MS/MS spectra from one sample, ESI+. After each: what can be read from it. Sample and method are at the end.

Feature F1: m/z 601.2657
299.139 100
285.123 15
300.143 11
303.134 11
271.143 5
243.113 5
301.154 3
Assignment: The ion is C33H37N4O7+. Class: Tetrapyrroles and derivatives. Retention 4.9 min.
Peaks: 243.113 C14H15N2O2+ | 271.143 C16H19N2O2+ | 285.123 C16H17N2O3+ | 299.139 C17H19N2O3+ | 303.134 C16H19N2O4+

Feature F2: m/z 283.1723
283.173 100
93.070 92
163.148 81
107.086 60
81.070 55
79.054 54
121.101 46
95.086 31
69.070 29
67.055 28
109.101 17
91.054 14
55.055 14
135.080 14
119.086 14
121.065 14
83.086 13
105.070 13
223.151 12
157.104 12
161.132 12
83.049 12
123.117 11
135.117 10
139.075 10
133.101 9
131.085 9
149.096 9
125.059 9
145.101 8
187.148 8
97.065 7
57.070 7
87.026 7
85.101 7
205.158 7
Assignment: The ion is C16H27O2S+. Another ion of the same compound would help confirm this. Retention 4.9 min.
Peaks: 55.055 C4H7+ | 57.070 C4H9+ | 67.055 C5H7+ | 69.070 C5H9+ | 79.054 C6H7+ | 81.070 C6H9+ | 83.049 C5H7O+ | 83.086 C6H11+ | 85.101 C6H13+ | 87.026 C4H7S+ | 91.054 C7H7+ | 93.070 C7H9+ | 95.086 C7H11+ | 97.065 C6H9O+ | 105.070 C8H9+ | 107.086 C8H11+ | 109.101 C8H13+ | 119.086 C9H11+ | 121.065 C8H9O+ | 121.101 C9H13+ | 123.117 C9H15+ | 125.059 C7H9O2+ | 131.085 C10H11+ | 133.101 C10H13+ | 135.080 C9H11O+ | 135.117 C10H15+ | 139.075 C8H11O2+ | 145.101 C11H13+ | 149.096 C10H13O+ | 157.104 C9H17S+ | 161.132 C12H17+ | 163.148 C12H19+ | 187.148 C14H19+ (C2H8O2S lost) | 205.158 C14H21O+ (C2H6OS lost) | 223.151 C14H23S+ (C2H4O2 lost) | 283.173 precursor

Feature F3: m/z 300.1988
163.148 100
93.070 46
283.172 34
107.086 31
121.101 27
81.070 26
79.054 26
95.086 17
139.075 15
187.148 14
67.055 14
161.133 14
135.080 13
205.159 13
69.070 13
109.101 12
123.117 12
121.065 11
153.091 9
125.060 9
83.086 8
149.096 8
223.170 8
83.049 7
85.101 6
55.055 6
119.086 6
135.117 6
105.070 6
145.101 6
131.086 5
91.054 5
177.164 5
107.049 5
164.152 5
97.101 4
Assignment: The ion is C16H30NO2S+. Retention 4.9 min.
Peaks: 55.055 C4H7+ | 67.055 C5H7+ | 69.070 C5H9+ | 79.054 C6H7+ | 81.070 C6H9+ | 83.049 C5H7O+ | 83.086 C6H11+ | 85.101 C6H13+ | 91.054 C7H7+ | 93.070 C7H9+ | 95.086 C7H11+ | 105.070 C8H9+ | 107.049 C7H7O+ | 107.086 C8H11+ | 109.101 C8H13+ | 119.086 C9H11+ | 121.065 C8H9O+ | 121.101 C9H13+ | 123.117 C9H15+ | 125.060 C7H9O2+ | 131.086 C10H11+ | 135.080 C9H11O+ | 135.117 C10H15+ | 139.075 C8H11O2+ | 145.101 C11H13+ | 149.096 C10H13O+ | 153.091 C9H13O2+ | 161.133 C12H17+ | 163.148 C12H19+ | 177.164 C13H21+ | 187.148 C14H19+ | 205.159 C14H21O+ (C2H9NOS lost) | 223.170 C14H23O2+ (C2H7NS lost) | 283.172 C16H27O2S+ (NH3 lost)

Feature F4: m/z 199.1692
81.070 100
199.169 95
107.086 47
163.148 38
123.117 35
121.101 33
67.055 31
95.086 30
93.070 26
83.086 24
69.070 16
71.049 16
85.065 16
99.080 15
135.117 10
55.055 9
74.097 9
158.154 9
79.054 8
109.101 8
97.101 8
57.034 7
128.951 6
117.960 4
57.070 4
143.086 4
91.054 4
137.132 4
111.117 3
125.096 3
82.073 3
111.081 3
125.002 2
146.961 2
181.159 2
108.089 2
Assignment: The ion is C12H23O2+. Retention 4.9 min.
Peaks: 55.055 C4H7+ | 57.034 C3H5O+ | 57.070 C4H9+ | 67.055 C5H7+ | 69.070 C5H9+ | 71.049 C4H7O+ | 79.054 C6H7+ | 81.070 C6H9+ | 83.086 C6H11+ | 85.065 C5H9O+ | 91.054 C7H7+ | 93.070 C7H9+ | 95.086 C7H11+ | 97.101 C7H13+ | 99.080 C6H11O+ | 107.086 C8H11+ (C4H12O2 lost) | 109.101 C8H13+ (C4H10O2 lost) | 121.101 C9H13+ (C3H10O2 lost) | 123.117 C9H15+ (C3H8O2 lost) | 135.117 C10H15+ (C2H8O2 lost) | 163.148 C12H19+ (2 H2O lost) | 199.169 precursor

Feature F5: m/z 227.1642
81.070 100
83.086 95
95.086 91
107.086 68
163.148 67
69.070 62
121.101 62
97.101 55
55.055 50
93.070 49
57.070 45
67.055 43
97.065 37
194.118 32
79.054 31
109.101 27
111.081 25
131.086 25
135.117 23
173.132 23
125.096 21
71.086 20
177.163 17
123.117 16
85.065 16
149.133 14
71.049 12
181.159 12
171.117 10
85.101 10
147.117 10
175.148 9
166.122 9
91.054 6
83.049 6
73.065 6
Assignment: Likely formula C13H22O3 ([M+H]+, ion C13H23O3+). Retention 4.9 min.
Peaks: 55.055 C4H7+ | 57.070 C4H9+ | 67.055 C5H7+ | 69.070 C5H9+ | 71.049 C4H7O+ | 71.086 C5H11+ | 73.065 C4H9O+ | 79.054 C6H7+ | 81.070 C6H9+ | 83.049 C5H7O+ | 83.086 C6H11+ | 85.065 C5H9O+ | 85.101 C6H13+ | 91.054 C7H7+ | 93.070 C7H9+ | 95.086 C7H11+ | 97.065 C6H9O+ | 97.101 C7H13+ | 107.086 C8H11+ | 109.101 C8H13+ | 111.081 C7H11O+ | 121.101 C9H13+ | 123.117 C9H15+ | 125.096 C8H13O+ | 131.086 C10H11+ (C3H12O3 lost) | 135.117 C10H15+ (C3H8O3 lost) | 147.117 C11H15+ (C2H8O3 lost) | 149.133 C11H17+ (C2H6O3 lost) | 163.148 C12H19+ (CH2O2 + H2O lost) | 173.132 C13H17+ (3 H2O lost) | 181.159 C12H21O+ (CH2O2 lost)

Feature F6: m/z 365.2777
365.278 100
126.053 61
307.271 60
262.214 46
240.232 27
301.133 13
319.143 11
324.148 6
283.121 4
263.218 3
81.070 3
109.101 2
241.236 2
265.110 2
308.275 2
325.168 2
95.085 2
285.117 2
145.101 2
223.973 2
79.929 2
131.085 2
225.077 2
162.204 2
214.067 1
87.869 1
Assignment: [M+Na]+ of C19H38N2O3: Lauramidopropyl betaine, CCCCCCCCCCCC(=O)NCCC[N+](C)(C)CC(=O)[O-], or an isomer much like it. Class: Carboxylic acids and derivatives. Retention 4.9 min.
Peaks: 81.070 C6H9+ | 126.053 C4H9NNaO2+ | 240.232 C15H30NO+ | 262.214 C15H29NNaO+ | 307.271 C17H36N2NaO+ (C2H2O2 lost) | 365.278 precursor
Candidates for C19H38N2O3 [M+Na]+, with the chance of each: Lauramidopropyl betaine, CCCCCCCCCCCC(=O)NCCC[N+](C)(C)CC(=O)[O-], p=91% | none of these, p=9%

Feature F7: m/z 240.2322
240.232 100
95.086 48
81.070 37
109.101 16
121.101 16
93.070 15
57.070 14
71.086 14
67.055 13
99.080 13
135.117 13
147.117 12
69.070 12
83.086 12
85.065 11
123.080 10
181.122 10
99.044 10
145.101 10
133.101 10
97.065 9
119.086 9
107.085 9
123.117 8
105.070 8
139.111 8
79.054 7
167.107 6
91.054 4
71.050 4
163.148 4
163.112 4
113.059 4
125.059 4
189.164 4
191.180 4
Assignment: The ion is C15H30NO+. Possibly an in-source product of F6. Retention 4.9 min.
Peaks: 57.070 C4H9+ | 67.055 C5H7+ | 69.070 C5H9+ | 71.050 C4H7O+ | 71.086 C5H11+ | 79.054 C6H7+ | 81.070 C6H9+ | 83.086 C6H11+ | 85.065 C5H9O+ | 91.054 C7H7+ | 93.070 C7H9+ | 95.086 C7H11+ | 97.065 C6H9O+ | 99.080 C6H11O+ | 105.070 C8H9+ | 107.085 C8H11+ | 109.101 C8H13+ | 119.086 C9H11+ | 121.101 C9H13+ | 123.080 C8H11O+ | 123.117 C9H15+ | 139.111 C9H15O+ | 163.148 C12H19+ (C3H11NO lost) | 191.180 C14H23+ (CH7NO lost) | 240.232 precursor

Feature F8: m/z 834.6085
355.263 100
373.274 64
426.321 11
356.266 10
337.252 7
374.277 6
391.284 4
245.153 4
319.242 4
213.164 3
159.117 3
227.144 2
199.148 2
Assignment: The ion is C48H84NO10+. Retention 5.0 min.
Peaks: 337.252 C24H33O+ | 355.263 C24H35O2+ | 373.274 C24H37O3+ | 391.284 C24H39O4+ | 426.321 C24H44NO5+

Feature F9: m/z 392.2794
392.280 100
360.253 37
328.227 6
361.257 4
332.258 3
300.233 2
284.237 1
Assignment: Likely formula C23H37NO4 ([M+H]+, ion C23H38NO4+). Class: Prenol lipids. Retention 5.0 min.
Peaks: 300.233 C20H30NO+ (C3H8O3 lost) | 328.227 C21H30NO2+ (C2H8O2 lost) | 332.258 C21H34NO2+ (C2H4O2 lost) | 360.253 C22H34NO3+ (CH4O lost) | 392.280 precursor
Candidates for C23H37NO4 [M+H]+, with the chance of each: CCN1CC2(C)CCC(OC)C34C5CC6C(OC)CC(O)(C(CC23)C14)C5C6O, p=22% | CCN1CC2(COC)CCCC34C5CC6C(OC)CC(O)(C(CC23)C14)C5C6O, p=6% | CCN1CC2CCC(OC)C34C2CC(C)(C13)C1(O)CC(OC)C2CC4C1C2O, p=5% | CCN1CC2CCC(OC)C34C2CC(C13)C1(O)CC(OC)C2CC4C1C2OC (in silico), p=3% | none of these, p=64%

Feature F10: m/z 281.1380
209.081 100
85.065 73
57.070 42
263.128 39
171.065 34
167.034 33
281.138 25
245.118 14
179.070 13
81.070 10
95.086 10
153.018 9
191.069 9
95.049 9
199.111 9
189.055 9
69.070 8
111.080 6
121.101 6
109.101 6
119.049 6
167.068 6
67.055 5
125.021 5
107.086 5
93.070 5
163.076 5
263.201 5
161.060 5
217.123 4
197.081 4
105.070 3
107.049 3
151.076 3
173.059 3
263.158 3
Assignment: The ion is C15H21O5+. Retention 5.1 min.
Peaks: 57.070 C4H9+ | 67.055 C5H7+ | 69.070 C5H9+ | 81.070 C6H9+ | 85.065 C5H9O+ | 93.070 C7H9+ | 95.049 C6H7O+ | 95.086 C7H11+ | 107.086 C8H11+ | 109.101 C8H13+ | 111.080 C7H11O+ | 119.049 C8H7O+ | 121.101 C9H13+ | 153.018 C7H5O4+ | 161.060 C10H9O2+ | 163.076 C10H11O2+ | 167.034 C8H7O4+ | 171.065 C8H11O4+ | 179.070 C10H11O3+ | 191.069 C11H11O3+ (C4H10O2 lost) | 197.081 C10H13O4+ (C5H8O lost) | 199.111 C14H15O+ (CH6O4 lost) | 209.081 C11H13O4+ (C4H8O lost) | 217.123 C14H17O2+ (CH2O2 + H2O lost) | 245.118 C15H17O3+ (2 H2O lost) | 263.128 C15H19O4+ (H2O lost) | 281.138 precursor

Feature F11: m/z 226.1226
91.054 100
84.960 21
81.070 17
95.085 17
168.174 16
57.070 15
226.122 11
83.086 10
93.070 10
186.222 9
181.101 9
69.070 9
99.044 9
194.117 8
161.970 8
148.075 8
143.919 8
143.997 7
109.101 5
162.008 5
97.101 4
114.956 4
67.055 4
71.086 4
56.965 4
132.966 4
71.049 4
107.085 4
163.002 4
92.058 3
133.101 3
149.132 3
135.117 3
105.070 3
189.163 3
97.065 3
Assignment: The ion is C15H16NO+. Retention 5.1 min.
Peaks: 57.070 C4H9+ | 67.055 C5H7+ | 69.070 C5H9+ | 71.086 C5H11+ | 81.070 C6H9+ | 83.086 C6H11+ | 91.054 C7H7+ | 93.070 C7H9+ | 95.085 C7H11+ | 148.075 C9H10NO+ (C6H6 lost) | 181.101 C14H13+ (CH3NO lost) | 226.122 precursor

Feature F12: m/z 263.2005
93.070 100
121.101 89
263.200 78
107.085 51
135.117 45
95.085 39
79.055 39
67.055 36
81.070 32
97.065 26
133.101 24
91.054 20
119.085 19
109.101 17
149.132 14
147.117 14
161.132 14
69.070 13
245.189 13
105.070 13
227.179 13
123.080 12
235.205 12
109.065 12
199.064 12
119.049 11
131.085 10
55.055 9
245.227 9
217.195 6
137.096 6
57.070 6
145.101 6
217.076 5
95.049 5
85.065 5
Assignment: The ion is C17H27O2+. Retention 5.1 min.
Peaks: 55.055 C4H7+ | 57.070 C4H9+ | 67.055 C5H7+ | 69.070 C5H9+ | 79.055 C6H7+ | 81.070 C6H9+ | 85.065 C5H9O+ | 91.054 C7H7+ | 93.070 C7H9+ | 95.049 C6H7O+ | 95.085 C7H11+ | 97.065 C6H9O+ | 105.070 C8H9+ | 107.085 C8H11+ | 109.065 C7H9O+ | 109.101 C8H13+ | 119.049 C8H7O+ | 119.085 C9H11+ | 121.101 C9H13+ | 123.080 C8H11O+ | 131.085 C10H11+ | 133.101 C10H13+ | 135.117 C10H15+ | 137.096 C9H13O+ | 145.101 C11H13+ | 147.117 C11H15+ | 149.132 C11H17+ | 161.132 C12H17+ | 217.195 C16H25+ (CH2O2 lost) | 227.179 C17H23+ (2 H2O lost) | 235.205 C16H27O+ (CO lost) | 245.189 C17H25O+ (H2O lost) | 263.200 precursor

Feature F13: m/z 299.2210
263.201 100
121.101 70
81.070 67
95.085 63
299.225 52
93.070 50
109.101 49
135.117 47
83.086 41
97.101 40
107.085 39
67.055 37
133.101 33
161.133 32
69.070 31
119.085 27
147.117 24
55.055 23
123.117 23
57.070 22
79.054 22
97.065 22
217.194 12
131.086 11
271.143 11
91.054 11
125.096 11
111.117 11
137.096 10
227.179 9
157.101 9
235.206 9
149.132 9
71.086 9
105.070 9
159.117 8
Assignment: Level 3: C17H30O4 | [M+H]+ | Nephrosteranic acid or isomer | CCCCCCCCCCCC1OC(=O)C(C)C1C(=O)O The isomer Acaranoic acid fits about as well. Compound class: Organoheterocyclic compounds / Lactones. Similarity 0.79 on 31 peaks. Retention 5.1 min.
Peaks: 55.055 C4H7+ | 57.070 C4H9+ | 67.055 C5H7+ | 69.070 C5H9+ | 71.086 C5H11+ | 79.054 C6H7+ | 81.070 C6H9+ | 83.086 C6H11+ | 91.054 C7H7+ | 93.070 C7H9+ | 95.085 C7H11+ | 97.065 C6H9O+ | 97.101 C7H13+ | 105.070 C8H9+ | 107.085 C8H11+ | 109.101 C8H13+ | 119.085 C9H11+ | 121.101 C9H13+ | 123.117 C9H15+ | 133.101 C10H13+ | 135.117 C10H15+ | 137.096 C9H13O+ | 147.117 C11H15+ | 149.132 C11H17+ | 161.133 C12H17+ | 217.194 C16H25+ (CH6O4 lost) | 235.206 C16H27O+ (CH2O2 + H2O lost) | 263.201 C17H27O2+ (2 H2O lost) | 299.225 precursor

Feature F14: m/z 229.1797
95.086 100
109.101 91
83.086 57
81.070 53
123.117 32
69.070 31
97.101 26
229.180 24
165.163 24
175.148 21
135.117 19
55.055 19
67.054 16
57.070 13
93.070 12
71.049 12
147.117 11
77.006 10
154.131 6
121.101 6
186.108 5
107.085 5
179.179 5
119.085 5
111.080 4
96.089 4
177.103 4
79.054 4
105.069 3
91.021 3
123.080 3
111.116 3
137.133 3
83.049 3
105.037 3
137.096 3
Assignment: Likely formula C13H24O3 ([M+H]+, ion C13H25O3+). Retention 5.1 min.
Peaks: 55.055 C4H7+ | 57.070 C4H9+ | 67.054 C5H7+ | 69.070 C5H9+ | 71.049 C4H7O+ | 81.070 C6H9+ | 83.086 C6H11+ | 93.070 C7H9+ | 95.086 C7H11+ | 97.101 C7H13+ | 107.085 C8H11+ | 109.101 C8H13+ | 111.080 C7H11O+ | 119.085 C9H11+ | 121.101 C9H13+ | 123.117 C9H15+ | 135.117 C10H15+ (C3H10O3 lost) | 147.117 C11H15+ (C2H10O3 lost) | 165.163 C12H21+ (CH2O2 + H2O lost) | 175.148 C13H19+ (3 H2O lost) | 229.180 precursor
Candidates for C13H24O3 [M+H]+, with the chance of each: 12-keto tridecanoic acid, CC(=O)CCCCCCCCCCC(=O)O, p=15% | none of these, p=85%

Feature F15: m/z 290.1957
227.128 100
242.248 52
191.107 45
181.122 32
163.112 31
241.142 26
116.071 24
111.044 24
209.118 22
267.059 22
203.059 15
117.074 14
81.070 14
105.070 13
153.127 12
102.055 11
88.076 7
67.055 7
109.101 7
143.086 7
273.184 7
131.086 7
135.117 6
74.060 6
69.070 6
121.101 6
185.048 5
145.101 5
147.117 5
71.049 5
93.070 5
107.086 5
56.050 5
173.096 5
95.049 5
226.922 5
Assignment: The ion is C14H28NO5+. Retention 5.2 min.
Peaks: 67.055 C5H7+ | 69.070 C5H9+ | 71.049 C4H7O+ | 81.070 C6H9+ | 93.070 C7H9+ | 95.049 C6H7O+ | 105.070 C8H9+ | 107.086 C8H11+ | 109.101 C8H13+ | 111.044 C6H7O2+ | 121.101 C9H13+ | 131.086 C10H11+ | 135.117 C10H15+ | 143.086 C11H11+ | 145.101 C11H13+ | 147.117 C11H15+ | 153.127 C10H17O+ | 163.112 C11H15O+ | 173.096 C12H13O+ | 181.122 C11H17O2+ | 191.107 C12H15O2+ (C2H13NO3 lost) | 209.118 C12H17O3+ (C2H11NO2 lost) | 227.128 C12H19O4+ (C2H9NO lost) | 241.142 C13H21O4+ (CH7NO lost)

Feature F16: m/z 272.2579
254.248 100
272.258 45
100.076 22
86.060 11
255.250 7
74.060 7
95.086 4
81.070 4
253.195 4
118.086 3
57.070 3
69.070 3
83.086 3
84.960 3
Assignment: Likely formula C16H33NO2 ([M+H]+, ion C16H34NO2+). Retention 5.2 min.
Peaks: 74.060 C3H8NO+ | 86.060 C4H8NO+ | 100.076 C5H10NO+ | 254.248 C16H32NO+ (H2O lost) | 272.258 precursor
Candidates for C16H33NO2 [M+H]+, with the chance of each: CCCCCCCCCCCCN1CCOC(O)C1 (in silico), p=11% | none of these, p=89%

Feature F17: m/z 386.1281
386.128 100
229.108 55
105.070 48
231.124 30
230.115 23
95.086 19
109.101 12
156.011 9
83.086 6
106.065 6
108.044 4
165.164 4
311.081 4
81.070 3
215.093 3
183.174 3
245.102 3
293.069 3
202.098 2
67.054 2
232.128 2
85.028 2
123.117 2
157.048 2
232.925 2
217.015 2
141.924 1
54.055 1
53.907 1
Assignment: Likely formula C18H19N5O3S ([M+H]+, ion C18H20N5O3S+). Retention 5.2 min.
Peaks: 81.070 C6H9+ | 83.086 C6H11+ | 95.086 C7H11+ | 105.070 C8H9+ | 106.065 C7H8N+ | 108.044 C6H6NO+ | 109.101 C8H13+ | 156.011 C6H6NO2S+ | 202.098 C11H12N3O+ | 215.093 C11H11N4O+ | 229.108 C12H13N4O+ | 230.115 C12H14N4O+• | 231.124 C12H15N4O+ | 293.069 C12H13N4O3S+ (C6H7N lost) | 386.128 precursor

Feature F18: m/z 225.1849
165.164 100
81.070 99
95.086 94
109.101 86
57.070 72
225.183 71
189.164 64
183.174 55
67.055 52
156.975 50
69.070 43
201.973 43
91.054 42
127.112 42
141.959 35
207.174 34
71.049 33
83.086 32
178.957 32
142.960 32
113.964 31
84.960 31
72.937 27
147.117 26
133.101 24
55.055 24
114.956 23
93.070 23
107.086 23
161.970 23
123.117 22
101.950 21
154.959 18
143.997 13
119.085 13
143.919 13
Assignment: The ion is C14H25O2+. Retention 5.2 min.
Peaks: 55.055 C4H7+ | 57.070 C4H9+ | 67.055 C5H7+ | 69.070 C5H9+ | 71.049 C4H7O+ | 81.070 C6H9+ | 83.086 C6H11+ | 91.054 C7H7+ | 93.070 C7H9+ | 95.086 C7H11+ | 107.086 C8H11+ | 109.101 C8H13+ | 119.085 C9H11+ | 123.117 C9H15+ | 127.112 C8H15O+ (C6H10O lost) | 147.117 C11H15+ (C3H10O2 lost) | 165.164 C12H21+ (C2H4O2 lost) | 183.174 C12H23O+ (C2H2O lost) | 189.164 C14H21+ (2 H2O lost) | 207.174 C14H23O+ (H2O lost) | 225.183 precursor

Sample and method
Species: Mus musculus
Instrument: Q Exactive
Strain: C57BL/6N
Method: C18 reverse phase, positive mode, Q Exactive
Treatment: sleep deprivation
Material: serum
Extract: methanol-water (4:1)
Dataset: ONR Primary - plasma
MassIVE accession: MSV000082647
